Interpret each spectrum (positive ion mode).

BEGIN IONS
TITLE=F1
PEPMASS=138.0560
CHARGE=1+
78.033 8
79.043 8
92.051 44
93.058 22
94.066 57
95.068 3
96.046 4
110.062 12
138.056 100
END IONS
Ion formula C7H8NO2+; adduct and structure open. Class: Pyridines and derivatives. RT 0.3 min.
Fragment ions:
  78.033: C5H4N+ loss of C2H4O2
  79.043: C5H5N+•
  92.051: C6H6N+ loss of CH2O2
  93.058: C6H7N+•
  94.066: C6H8N+ loss of CO2
  96.046: C5H6NO+ loss of C2H2O
  110.062: C6H8NO+ loss of CO
  138.056: precursor

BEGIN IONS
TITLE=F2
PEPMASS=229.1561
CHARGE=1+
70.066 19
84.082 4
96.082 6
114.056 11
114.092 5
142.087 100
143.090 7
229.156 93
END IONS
Ion formula C11H21N2O3+; adduct and structure open. RT 0.3 min.
Fragment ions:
  70.066: C4H8N+
  84.082: C5H10N+
  96.082: C6H10N+
  114.056: C5H8NO2+
  114.092: C6H12NO+
  142.087: C7H12NO2+ loss of C4H9NO
  229.156: precursor

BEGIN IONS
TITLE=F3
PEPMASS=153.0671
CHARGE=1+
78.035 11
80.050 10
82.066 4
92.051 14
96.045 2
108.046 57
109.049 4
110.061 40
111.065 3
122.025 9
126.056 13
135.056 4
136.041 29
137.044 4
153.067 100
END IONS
Ion formula C7H9N2O2+; adduct and structure open. Class: Pyridines and derivatives. RT 0.4 min.
Fragment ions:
  78.035: C5H4N+ loss of C2H5NO2
  80.050: C5H6N+ loss of C2H3NO2
  82.066: C5H8N+ loss of C2HNO2
  92.051: C6H6N+ loss of CH3NO2
  96.045: C5H6NO+ loss of C2H3NO
  108.046: C6H6NO+ loss of CH3NO
  110.061: C6H8NO+ loss of HNCO
  122.025: C6H4NO2+ loss of CH5N
  126.056: C6H8NO2+ loss of HCN
  135.056: C7H7N2O+ loss of H2O
  136.041: C7H6NO2+ loss of NH3
  153.067: precursor

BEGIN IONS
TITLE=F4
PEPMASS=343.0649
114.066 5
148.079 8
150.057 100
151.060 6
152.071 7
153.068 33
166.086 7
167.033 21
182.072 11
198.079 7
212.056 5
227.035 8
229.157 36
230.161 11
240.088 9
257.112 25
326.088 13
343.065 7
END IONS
Unassigned. RT 0.4 min.

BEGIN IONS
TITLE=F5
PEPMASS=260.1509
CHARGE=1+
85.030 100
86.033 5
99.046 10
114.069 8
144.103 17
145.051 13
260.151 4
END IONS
Lipid: CAR 5:1;O (C12H21NO5, [M+H]+). RT 0.4 min.
Fragment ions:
  85.030: C4H5O2+
  99.046: C5H7O2+
  144.103: C7H14NO2+
  145.051: C6H9O4+
  260.151: precursor

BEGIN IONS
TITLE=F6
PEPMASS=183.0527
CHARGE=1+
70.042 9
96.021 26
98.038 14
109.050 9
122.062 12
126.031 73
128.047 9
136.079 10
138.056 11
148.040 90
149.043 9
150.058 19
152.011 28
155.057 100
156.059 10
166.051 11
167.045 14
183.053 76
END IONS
Ion formula C6H7N4O3+; adduct and structure open. Class: Imidazopyrimidines. RT 0.4 min.
Fragment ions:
  126.031: C4H4N3O2+ loss of C2H3NO
  128.047: C4H6N3O2+ loss of C2HNO
  148.040: C6H4N4O+•
  155.057: C5H7N4O2+ loss of CO
  166.051: C6H6N4O2+•
  183.053: precursor

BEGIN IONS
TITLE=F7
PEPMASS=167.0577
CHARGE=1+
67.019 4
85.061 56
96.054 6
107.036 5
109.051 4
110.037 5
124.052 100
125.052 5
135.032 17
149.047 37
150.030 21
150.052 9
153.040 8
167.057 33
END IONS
Ion C6H7N4O2+, likely [M+H]+ of C6H6N4O2; structure open. Class: Imidazopyrimidines. RT 0.4 min.
Fragment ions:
  67.019: C4H3O+
  107.036: C4H3N4+ loss of C2H4O2
  109.051: C4H5N4+ loss of C2H2O2
  110.037: C4H4N3O+ loss of C2H3NO
  124.052: C5H6N3O+ loss of HNCO
  135.032: C5H3N4O+ loss of CH4O
  149.047: C6H5N4O+ loss of H2O
  150.030: C6H4N3O2+ loss of NH3
  167.057: precursor
Candidates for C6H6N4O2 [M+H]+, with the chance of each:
  3-Methylxanthine, Cn1c(=O)[nH]c(=O)c2[nH]cnc21 0.27
  2-methoxy-1,7-dihydropurin-6-one, COc1nc2nc[nH]c2c(=O)[nH]1 0.05
  1-Methylxanthine, Cn1c(=O)[nH]c2nc[nH]c2c1=O 0.03
  none of these 0.65

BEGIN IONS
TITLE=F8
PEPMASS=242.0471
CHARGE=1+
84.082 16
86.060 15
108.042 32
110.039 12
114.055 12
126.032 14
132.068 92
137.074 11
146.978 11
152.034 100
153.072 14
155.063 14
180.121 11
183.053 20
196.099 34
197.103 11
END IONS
Ion C8H13NNaO4S+, likely [M+Na]+ of C8H13NO4S; structure open. Class: Carboxylic acids and derivatives. This ion alone may not settle the call. RT 0.4 min.
Fragment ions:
  84.082: C5H10N+
  86.060: C4H8NO+
  114.055: C5H8NO2+
  132.068: C5H10NO3+
  152.034: C5H7NNaO3+ loss of C3H6OS

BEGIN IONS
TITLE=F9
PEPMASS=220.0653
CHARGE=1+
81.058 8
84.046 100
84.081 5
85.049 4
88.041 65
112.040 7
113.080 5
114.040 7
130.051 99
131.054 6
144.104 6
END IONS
Ion C8H14NO4S+, likely [M+H]+ of C8H13NO4S; structure open. Class: Carboxylic acids and derivatives. RT 0.4 min.
Fragment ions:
  84.046: C4H6NO+
  84.081: C5H10N+
  88.041: C3H6NO2+
  112.040: C5H6NO2+
  130.051: C5H8NO3+ loss of C3H6OS

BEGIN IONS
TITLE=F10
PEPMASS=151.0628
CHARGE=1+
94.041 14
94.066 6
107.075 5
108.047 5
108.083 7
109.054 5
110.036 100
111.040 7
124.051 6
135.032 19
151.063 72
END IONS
Ion formula C6H7N4O+; adduct and structure open. Class: Imidazopyrimidines. RT 0.5 min.
Fragment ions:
  94.041: C4H4N3+ loss of C2H3NO
  110.036: C4H4N3O+ loss of C2H3N
  124.051: C5H6N3O+ loss of HCN
  135.032: C5H3N4O+ loss of CH4
  151.063: precursor

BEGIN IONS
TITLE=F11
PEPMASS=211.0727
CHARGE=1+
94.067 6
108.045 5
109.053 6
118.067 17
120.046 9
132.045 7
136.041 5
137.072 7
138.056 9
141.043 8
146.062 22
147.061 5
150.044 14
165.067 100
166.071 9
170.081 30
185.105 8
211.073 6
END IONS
Ion C9H11N2O4+, likely [M+H]+ of C9H10N2O4; structure open. Class: Carboxylic acids and derivatives. RT 0.5 min.
Fragment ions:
  94.067: C6H8N+
  108.045: C6H6NO+
  118.067: C8H8N+ loss of CH3NO4
  120.046: C7H6NO+ loss of C2H5NO3
  132.045: C8H6NO+ loss of CH5NO3
  136.041: C7H6NO2+ loss of C2H5NO2
  137.072: C7H9N2O+ loss of C2H2O3
  138.056: C7H8NO2+ loss of C2H3NO2
  150.044: C7H6N2O2+•
  165.067: C8H9N2O2+ loss of CH2O2
  211.073: precursor
Candidates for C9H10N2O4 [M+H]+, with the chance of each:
  2-[(1-methyl-6-oxopyridine-3-carbonyl)amino]acetic acid, Cn1cc(C(=O)NCC(=O)O)ccc1=O 0.48
  none of these 0.52

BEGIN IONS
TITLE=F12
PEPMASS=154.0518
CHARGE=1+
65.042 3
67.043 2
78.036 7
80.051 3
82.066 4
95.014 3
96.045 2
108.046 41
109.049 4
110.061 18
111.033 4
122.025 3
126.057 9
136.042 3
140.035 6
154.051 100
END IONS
Ion C7H8NO3+, likely [M+H]+ of C7H7NO3; structure open. Class: Pyridines and derivatives. RT 0.6 min.
Fragment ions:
  80.051: C5H6N+ loss of C2H2O3
  82.066: C5H8N+ loss of C2O3
  95.014: C5H3O2+ loss of C2H5NO
  96.045: C5H6NO+ loss of C2H2O2
  108.046: C6H6NO+ loss of CH2O2
  110.061: C6H8NO+ loss of CO2
  122.025: C6H4NO2+ loss of CH4O
  136.042: C7H6NO2+ loss of H2O
  140.035: C6H6NO3+ loss of CH2
  154.051: precursor
Candidates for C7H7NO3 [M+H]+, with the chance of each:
  1-Methyl-6-oxo-1,6-dihydropyridine-3-carboxylic acid, Cn1cc(C(=O)O)ccc1=O 0.18
  none of these 0.82

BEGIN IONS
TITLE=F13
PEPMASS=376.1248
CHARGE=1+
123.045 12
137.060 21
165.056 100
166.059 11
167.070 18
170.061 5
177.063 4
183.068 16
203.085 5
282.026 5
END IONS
Ion C15H22NO10+, likely [M+NH4]+ of C15H18O10; structure open. Class: Organooxygen compounds. RT 0.7 min.
Fragment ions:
  123.045: C7H7O2+
  137.060: C8H9O2+
  165.056: C9H9O3+
  170.061: C11H8NO+
  183.068: C12H9NO+•
Candidates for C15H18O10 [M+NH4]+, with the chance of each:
  O=C(O)CCc1cc(O)cc(OC2OC(C(=O)O)C(O)C(O)C2O)c1 0.08
  O=C(CCc1cc(O)cc(O)c1)OC1OC(C(=O)O)C(O)C(O)C1O (in silico) 0.03
  none of these 0.89

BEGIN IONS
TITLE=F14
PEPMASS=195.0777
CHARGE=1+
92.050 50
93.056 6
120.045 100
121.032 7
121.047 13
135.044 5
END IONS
4-Aminohippuric acid, C9H10N2O3, [M+H]+, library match (level 2). SMILES Nc1ccc(C(=O)NCC(=O)O)cc1. (Benzenoids > Benzene and substituted derivatives). RT 0.8 min.
Fragment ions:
  92.050: C6H6N+
  120.045: C7H6NO+ loss of C2H5NO2

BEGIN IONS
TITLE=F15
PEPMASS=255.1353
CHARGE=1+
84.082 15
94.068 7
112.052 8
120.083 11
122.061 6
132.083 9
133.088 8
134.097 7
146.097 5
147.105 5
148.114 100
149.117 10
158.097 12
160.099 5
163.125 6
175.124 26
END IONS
Ion C12H19N2O4+, likely [M+H]+ of C12H18N2O4; structure open. RT 0.8 min.
Fragment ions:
  84.082: C5H10N+
  120.083: C8H10N+
  122.061: C7H8NO+
  132.083: C9H10N+
  133.088: C6H13O3+
  134.097: C9H12N+
  146.097: C10H12N+
  148.114: C10H14N+
  158.097: C11H12N+ loss of CH7NO4
  160.099: C7H14NO3+ loss of C5H5NO
  163.125: C10H15N2+ loss of C2H4O4
  175.124: C11H15N2+ loss of CH4O4
Candidates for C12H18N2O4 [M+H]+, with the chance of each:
  pyrraline, NC(CCCCn1c(C=O)ccc1CO)C(=O)O 0.30
  none of these 0.70

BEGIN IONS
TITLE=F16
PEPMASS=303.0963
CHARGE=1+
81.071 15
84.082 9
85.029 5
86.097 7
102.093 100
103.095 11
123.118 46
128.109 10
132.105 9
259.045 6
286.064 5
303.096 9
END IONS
Ion C13H16N2NaO5+, likely [M+Na]+ of C13H16N2O5; structure open. Class: Carboxylic acids and derivatives. This ion alone may not settle the call. RT 0.9 min.
Fragment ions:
  81.071: C6H9+
  84.082: C5H10N+
  85.029: C4H5O2+
  86.097: C5H12N+
  102.093: C5H12NO+
  123.118: C9H15+
  128.109: C7H14NO+
  303.096: precursor

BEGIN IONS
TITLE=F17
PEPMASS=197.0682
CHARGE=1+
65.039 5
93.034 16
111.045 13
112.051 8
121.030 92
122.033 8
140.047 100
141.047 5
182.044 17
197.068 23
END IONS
Ion formula C7H9N4O3+; adduct and structure open. Class: Imidazopyrimidines. RT 0.9 min.
Fragment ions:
  65.039: C5H5+
  112.051: C4H6N3O+ loss of C3H3NO2
  140.047: C5H6N3O2+ loss of C2H3NO
  182.044: C6H6N4O3+•
  197.068: precursor

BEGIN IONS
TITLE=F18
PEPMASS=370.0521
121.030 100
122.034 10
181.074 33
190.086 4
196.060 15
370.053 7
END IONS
Not annotated. RT 1.0 min.

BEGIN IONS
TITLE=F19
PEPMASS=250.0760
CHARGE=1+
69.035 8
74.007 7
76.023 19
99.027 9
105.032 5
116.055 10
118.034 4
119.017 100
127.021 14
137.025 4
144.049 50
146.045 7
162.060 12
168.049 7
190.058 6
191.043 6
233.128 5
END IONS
Ion C9H16NO5S+, likely [M+H]+ of C9H15NO5S; structure open. Class: Carboxylic acids and derivatives. RT 1.4 min.
Fragment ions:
  69.035: C4H5O+
  74.007: C2H4NS+
  76.023: C2H6NS+
  99.027: C5H7S+
  118.034: C4H8NOS+
  119.017: C4H7O2S+
  127.021: C6H7OS+
  137.025: C7H5O3+
  144.049: C6H10NOS+
  162.060: C6H12NO2S+ loss of C3H4O3
  168.049: C8H10NOS+ loss of CH6O4
Candidates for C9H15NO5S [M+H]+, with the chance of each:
  CC(=O)NC(CSCC(C)C(=O)O)C(=O)O 0.26
  2-(2-acetamido-2-carboxyethyl)sulfanylbutanoic acid, CCC(SCC(NC(C)=O)C(=O)O)C(=O)O 0.03
  CC(=O)NC(CSCCCC(=O)O)C(=O)O (in silico) 0.03
  none of these 0.68

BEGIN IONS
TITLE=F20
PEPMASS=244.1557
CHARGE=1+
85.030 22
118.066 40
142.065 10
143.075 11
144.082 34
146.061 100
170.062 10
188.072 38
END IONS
Ion formula C12H22NO4+; adduct and structure open. Class: Fatty Acyls. RT 1.5 min.
Fragment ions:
  85.030: C4H5O2+
  118.066: C8H8N+
  142.065: C10H8N+
  143.075: C10H9N+•
  144.082: C10H10N+
  146.061: C9H8NO+ loss of C3H14O3

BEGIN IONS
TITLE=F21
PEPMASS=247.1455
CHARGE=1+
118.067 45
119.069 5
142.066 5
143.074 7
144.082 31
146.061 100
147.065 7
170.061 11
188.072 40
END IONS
Ion formula C14H19N2O2+; adduct and structure open. Class: Carboxylic acids and derivatives. RT 1.5 min.
Fragment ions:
  118.067: C8H8N+
  142.066: C10H8N+
  144.082: C10H10N+
  146.061: C9H8NO+
  170.061: C11H8NO+ loss of C3H11NO
  188.072: C11H10NO2+ loss of C3H9N

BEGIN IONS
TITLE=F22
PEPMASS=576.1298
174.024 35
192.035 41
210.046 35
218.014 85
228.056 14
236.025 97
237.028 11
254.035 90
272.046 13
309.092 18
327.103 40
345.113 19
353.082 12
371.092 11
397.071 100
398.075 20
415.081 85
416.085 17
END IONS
No confident match or formula. RT 1.7 min.

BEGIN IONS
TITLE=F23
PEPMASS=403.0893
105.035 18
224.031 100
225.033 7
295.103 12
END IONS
Unassigned. RT 1.7 min.

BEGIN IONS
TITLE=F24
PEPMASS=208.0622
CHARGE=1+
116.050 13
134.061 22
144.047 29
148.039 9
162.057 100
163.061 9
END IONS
Ion C10H10NO4+, likely [M+H]+ of C10H9NO4; structure open. Class: Indoles and derivatives. RT 1.8 min.
Fragment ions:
  116.050: C8H6N+ loss of C2H4O4
  134.061: C8H8NO+ loss of C2H2O3
  162.057: C9H8NO2+ loss of CH2O2
Candidates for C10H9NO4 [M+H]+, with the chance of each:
  2-(7-hydroxy-2-oxo-1,3-dihydroindol-3-yl)acetic acid, O=C(O)CC1C(=O)Nc2c(O)cccc21 0.14
  2-(6-hydroxy-2-oxo-1,3-dihydroindol-3-yl)acetic acid, O=C(O)CC1C(=O)Nc2cc(O)ccc21 0.05
  2-(5-hydroxy-2-oxo-1,3-dihydroindol-3-yl)acetic acid, O=C(O)CC1C(=O)Nc2ccc(O)cc21 (in silico) 0.03
  none of these 0.78

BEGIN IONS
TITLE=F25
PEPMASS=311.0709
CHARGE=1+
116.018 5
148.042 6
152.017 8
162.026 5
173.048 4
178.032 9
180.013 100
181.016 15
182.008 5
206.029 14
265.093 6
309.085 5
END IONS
Ion C13H15N2O5S+, likely [M+H]+ of C13H14N2O5S; structure open. Class: Carboxylic acids and derivatives. RT 2.0 min.
Fragment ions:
  116.018: C4H6NOS+
  152.017: C7H6NOS+
  180.013: C8H6NO2S+
  206.029: C10H8NO2S+

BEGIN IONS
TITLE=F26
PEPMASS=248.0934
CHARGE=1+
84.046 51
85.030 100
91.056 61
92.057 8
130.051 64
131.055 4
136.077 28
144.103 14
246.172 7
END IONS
Ion C13H14NO4+, likely [M+H]+ of C13H13NO4; structure open. RT 2.0 min.
Fragment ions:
  84.046: C4H6NO+
  85.030: C4H5O2+
  91.056: C7H7+
  130.051: C5H8NO3+
  136.077: C8H10NO+

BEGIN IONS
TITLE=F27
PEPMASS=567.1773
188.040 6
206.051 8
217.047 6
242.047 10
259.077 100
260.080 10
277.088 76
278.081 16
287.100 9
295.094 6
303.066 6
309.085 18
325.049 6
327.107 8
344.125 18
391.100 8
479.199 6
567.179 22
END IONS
Unknown. RT 2.1 min.

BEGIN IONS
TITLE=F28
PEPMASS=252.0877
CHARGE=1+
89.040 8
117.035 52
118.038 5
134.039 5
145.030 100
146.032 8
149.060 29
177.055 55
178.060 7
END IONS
Ion formula C12H14NO5+; adduct and structure open. RT 2.3 min.
Fragment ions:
  89.040: C7H5+
  117.035: C8H5O+
  145.030: C9H5O2+
  149.060: C9H9O2+
  177.055: C10H9O3+ loss of C2H5NO2

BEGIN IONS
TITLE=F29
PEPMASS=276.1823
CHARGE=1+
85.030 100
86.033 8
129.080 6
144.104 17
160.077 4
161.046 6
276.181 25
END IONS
acylcarnitine; CAR 6:0;O; C13H25NO5; [M+H]+. RT 2.3 min.
Fragment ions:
  85.030: C4H5O2+
  144.104: C7H14NO2+
  160.077: C10H10NO+
  161.046: C6H9O5+
  276.181: precursor

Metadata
Source: Homo sapiens
Acquired on: maXis
Method: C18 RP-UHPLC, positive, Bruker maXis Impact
Material: urine
Treatment: before probiotic supplement
Clinical group: pregnant
Dataset: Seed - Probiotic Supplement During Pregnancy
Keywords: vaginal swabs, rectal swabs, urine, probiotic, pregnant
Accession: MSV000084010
